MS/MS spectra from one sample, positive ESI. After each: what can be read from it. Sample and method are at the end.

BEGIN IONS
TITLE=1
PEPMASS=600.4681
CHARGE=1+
493.5566 4
177.1124 8 C8H17O4+
133.0860 41 C6H13O3+
130.0864 4
117.0915 6 C6H13O2+
99.1170 3
89.0602 100 C4H9O2+
87.0446 6 C4H7O2+
85.1016 11 C6H13+
74.0970 40
73.0653 6 C4H9O+
71.0861 20 C5H11+
69.0703 3
57.0705 25 C4H9+
END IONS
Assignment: Ion formula C30H66NO10+; adduct and structure open. Class: Organooxygen compounds. Estimated probability 1.00. RT = 10.4 min

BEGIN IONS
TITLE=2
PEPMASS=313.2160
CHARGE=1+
313.2157 19 precursor
267.2106 100 C20H27+ loss of CH2O2
225.1638 77 C17H21+ loss of C4H8O2
211.1482 89 C16H19+
197.1326 22 C15H17+
183.1169 20 C14H15+
173.1326 32 C13H17+
171.1169 29 C13H15+
169.1012 63 C13H13+
157.1013 21 C12H13+
147.1169 92 C11H15+
115.0756 28 C6H11O2+
95.0860 21 C7H11+
69.0705 22 C5H9+
END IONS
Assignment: Ion formula C21H29O2+; adduct and structure open. Class: Prenol lipids. Estimated probability 1.00. RT = 10.5 min

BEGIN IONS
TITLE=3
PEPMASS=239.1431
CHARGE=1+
239.1426 33 precursor
197.1323 7 C15H17+ loss of C2H2O
183.1168 6 C14H15+ loss of C3H4O
183.0805 11 C13H11O+ loss of C4H8
161.0962 21 C11H13O+ loss of C6H6
133.0860 9
133.0650 11 C9H9O+
109.1013 4 C8H13+
105.0338 100 C7H5O+
95.0861 7 C7H11+
89.0602 42
81.0704 8 C6H9+
69.0706 7 C5H9+
57.0707 7 C4H9+
END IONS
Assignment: C17H19O+; most likely C17H18O as [M+H]+. No structure assigned. Class: Benzene and substituted derivatives. Estimated probability 0.94. RT = 10.4 min.
Possible structures for C17H18O [M+H]+ (probability): (4-tert-butylphenyl)-phenylmethanone, CC(C)(C)c1ccc(C(=O)c2ccccc2)cc1 0.16 | (3-butan-2-ylphenyl)-phenylmethanone, CCC(C)c1cccc(C(=O)c2ccccc2)c1 0.09 | (2-tert-butylphenyl)-phenylmethanone, CC(C)(C)c1ccccc1C(=O)c1ccccc1 0.05 | other 0.70

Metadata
Source given for the study: environmental samples
Instrument: Q Exactive HF
Preparation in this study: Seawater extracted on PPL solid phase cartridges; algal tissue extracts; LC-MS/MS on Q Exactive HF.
Run details: material: seawater dissolved organic matter; water position: Benthos; setting: kelp forest site 2; extract: PPL solid phase extraction
Project: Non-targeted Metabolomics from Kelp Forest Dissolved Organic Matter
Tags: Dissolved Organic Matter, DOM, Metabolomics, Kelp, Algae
